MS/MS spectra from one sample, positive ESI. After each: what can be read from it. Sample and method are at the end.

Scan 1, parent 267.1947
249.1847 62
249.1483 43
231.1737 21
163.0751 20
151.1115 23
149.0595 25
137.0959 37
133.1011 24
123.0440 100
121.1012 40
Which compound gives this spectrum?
Composition C16H27O3+; not identified further. Elutes at 715 s.
Peaks: m/z 121.1012 C9H13+ (C7H14O3 lost); m/z 123.0440 C7H7O2+ (C9H20O lost); m/z 133.1011 C10H13+ (C6H14O3 lost); m/z 137.0959 C9H13O+ (C7H14O2 lost); m/z 151.1115 C10H15O+ (C6H12O2 lost); m/z 231.1737 C16H23O+ (2 H2O lost); m/z 249.1847 C16H25O2+ (H2O lost)

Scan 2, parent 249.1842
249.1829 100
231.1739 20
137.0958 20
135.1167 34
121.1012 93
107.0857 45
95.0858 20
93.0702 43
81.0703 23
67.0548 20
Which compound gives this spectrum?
Unknown. Elutes at 715 s.

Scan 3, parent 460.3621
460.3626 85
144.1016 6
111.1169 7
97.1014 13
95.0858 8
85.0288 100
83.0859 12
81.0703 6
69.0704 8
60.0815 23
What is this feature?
Fragments are those of a acylcarnitine. Mass fits CAR 18:0;O2, C25H49NO6, as [M+H]+. The places of the oxygens and of any double bond are not determined. Elutes at 716 s.
Peaks: m/z 60.0815 C3H10N+; m/z 69.0704 C5H9+; m/z 81.0703 C6H9+; m/z 83.0859 C6H11+; m/z 85.0288 C4H5O2+; m/z 95.0858 C7H11+; m/z 97.1014 C7H13+; m/z 111.1169 C8H15+; m/z 144.1016 C7H14NO2+; m/z 460.3626 precursor

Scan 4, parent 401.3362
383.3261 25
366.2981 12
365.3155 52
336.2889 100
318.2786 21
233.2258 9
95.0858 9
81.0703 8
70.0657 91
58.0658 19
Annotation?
C22H45N2O4+; most likely C22H44N2O4 as [M+H]+. No structure assigned. Elutes at 715 s.
Peaks: m/z 58.0658 C3H8N+; m/z 70.0657 C4H8N+; m/z 81.0703 C6H9+; m/z 95.0858 C7H11+; m/z 318.2786 C21H36NO+ (CH9NO3 lost); m/z 336.2889 C21H38NO2+ (CH7NO2 lost); m/z 365.3155 C22H41N2O2+ (2 H2O lost); m/z 383.3261 C22H43N2O3+ (H2O lost)

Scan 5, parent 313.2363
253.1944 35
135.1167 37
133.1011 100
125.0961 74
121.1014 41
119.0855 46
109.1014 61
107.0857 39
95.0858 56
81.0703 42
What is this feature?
Composition C18H33O4+; not identified further. Elutes at 716 s.
Peaks: m/z 81.0703 C6H9+; m/z 95.0858 C7H11+; m/z 107.0857 C8H11+; m/z 109.1014 C8H13+; m/z 119.0855 C9H11+ (C9H22O4 lost); m/z 121.1014 C9H13+ (C9H20O4 lost); m/z 125.0961 C8H13O+ (C10H20O3 lost); m/z 133.1011 C10H13+ (C8H20O4 lost); m/z 135.1167 C10H15+ (C8H18O4 lost)

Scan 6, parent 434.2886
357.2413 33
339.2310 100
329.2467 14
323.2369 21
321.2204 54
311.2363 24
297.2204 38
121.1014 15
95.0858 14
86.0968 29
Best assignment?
Composition C25H40NO5+; not identified further. Elutes at 712 s.
Peaks: m/z 95.0858 C7H11+; m/z 121.1014 C9H13+; m/z 297.2204 C21H29O+ (C4H11NO4 lost); m/z 311.2363 C22H31O+ (C3H9NO4 lost); m/z 321.2204 C23H29O+ (C2H11NO4 lost); m/z 323.2369 C23H31O+ (C2H9NO4 lost); m/z 329.2467 C22H33O2+ (C3H7NO3 lost); m/z 339.2310 C23H31O2+ (C2H9NO3 lost); m/z 357.2413 C23H33O3+ (C2H7NO2 lost)

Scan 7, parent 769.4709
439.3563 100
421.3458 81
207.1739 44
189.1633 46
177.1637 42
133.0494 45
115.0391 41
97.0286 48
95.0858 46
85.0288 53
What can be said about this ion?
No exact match. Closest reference: Cauloside C, CC1(C)CCC2(C(=O)O)CCC3(C)C(=CCC4C5(C)CCC(OC6OCC(O)C(O)C6OC6OC(CO)C(O)C(O)C6O)C(C)(CO)C5CCC43C)C2C1 ([M+H]+ 767.4576), shifted by +2.0157 (+H2). So [M+H]+ of C41H68O13. The formula is firmer than the structure. Elutes at 715 s.
Peaks: m/z 85.0288 C4H5O2+; m/z 95.0858 C7H11+; m/z 97.0286 C5H5O2+; m/z 115.0391 C5H7O3+; m/z 133.0494 C5H9O4+; m/z 177.1637 C13H21+; m/z 189.1633 C14H21+; m/z 207.1739 C14H23O+; m/z 439.3563 C30H47O2+

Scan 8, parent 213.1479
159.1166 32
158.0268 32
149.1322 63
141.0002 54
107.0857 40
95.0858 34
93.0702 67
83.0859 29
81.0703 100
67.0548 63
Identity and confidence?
Composition C12H21O3+; not identified further. Elutes at 711 s.
Peaks: m/z 67.0548 C5H7+ (C7H14O3 lost); m/z 81.0703 C6H9+ (C6H12O3 lost); m/z 83.0859 C6H11+ (C6H10O3 lost); m/z 93.0702 C7H9+ (C5H12O3 lost); m/z 95.0858 C7H11+ (C5H10O3 lost); m/z 107.0857 C8H11+ (C4H10O3 lost); m/z 149.1322 C11H17+ (CH2O2 + H2O lost); m/z 159.1166 C12H15+ (3 H2O lost)

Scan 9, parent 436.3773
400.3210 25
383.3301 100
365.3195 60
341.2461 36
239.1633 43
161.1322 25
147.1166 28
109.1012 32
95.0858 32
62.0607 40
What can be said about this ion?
Composition C27H50NO3+; not identified further. Elutes at 710 s.
Peaks: m/z 95.0858 C7H11+; m/z 109.1012 C8H13+; m/z 147.1166 C11H15+; m/z 161.1322 C12H17+; m/z 239.1633 C14H23O3+ (C13H27N lost); m/z 365.3195 C27H41+ (H9NO3 lost); m/z 383.3301 C27H43O+ (2 H2O + NH3 lost)

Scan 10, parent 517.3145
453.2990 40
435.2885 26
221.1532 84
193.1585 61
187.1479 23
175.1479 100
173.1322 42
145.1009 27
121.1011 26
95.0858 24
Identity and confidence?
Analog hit: ilexgeninA | CC1CCC2(C(=O)O)CCC3(C)C(=CCC4C5(C)CCC(O)C(C)(C(=O)O)C5CCC43C)C2C1(C)O | [M+H]+ | delta +13.9793 | +O -H2. Formula C30H44O7, [M+H]+. The formula is firmer than the structure. Elutes at 710 s.
Peaks: m/z 95.0858 C7H11+; m/z 121.1011 C9H13+; m/z 145.1009 C11H13+; m/z 173.1322 C13H17+; m/z 175.1479 C13H19+; m/z 187.1479 C14H19+; m/z 193.1585 C13H21O+; m/z 221.1532 C14H21O2+; m/z 435.2885 C29H39O3+ (CH6O4 lost); m/z 453.2990 C29H41O4+ (CH2O2 + H2O lost)

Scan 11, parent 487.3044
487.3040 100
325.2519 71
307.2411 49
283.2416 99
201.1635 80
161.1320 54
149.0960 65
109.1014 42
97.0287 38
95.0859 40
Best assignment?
Tentative composition C29H43O6+. Elutes at 715 s.
Peaks: m/z 95.0859 C7H11+; m/z 97.0287 C5H5O2+; m/z 109.1014 C8H13+; m/z 149.0960 C10H13O+; m/z 161.1320 C12H17+; m/z 201.1635 C15H21+; m/z 283.2416 C21H31+; m/z 307.2411 C23H31+ (C6H12O6 lost); m/z 325.2519 C23H33O+ (C6H10O5 lost); m/z 487.3040 precursor

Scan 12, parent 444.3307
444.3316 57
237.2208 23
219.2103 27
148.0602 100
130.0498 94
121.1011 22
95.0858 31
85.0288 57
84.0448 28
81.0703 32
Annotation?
Level 3: CAR 17:1;O2 | C24H45NO6 | [M+H]+. The places of the oxygens and of any double bond are not determined. Elutes at 709 s.
Peaks: m/z 81.0703 C6H9+; m/z 84.0448 C4H6NO+; m/z 85.0288 C4H5O2+; m/z 95.0858 C7H11+; m/z 121.1011 C9H13+; m/z 130.0498 C5H8NO3+; m/z 148.0602 C5H10NO4+; m/z 219.2103 C16H27+; m/z 237.2208 C16H29O+; m/z 444.3316 precursor

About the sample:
Sample origin: Mus musculus
Study design: Study of the effect of hyperoside (hyperin) on lipid metabolism in high-fat diet fed mice, using a multi-omics strategy including metabolomics, transcriptomics and gut flora analysis.
Treatment: high-fat diet
Title: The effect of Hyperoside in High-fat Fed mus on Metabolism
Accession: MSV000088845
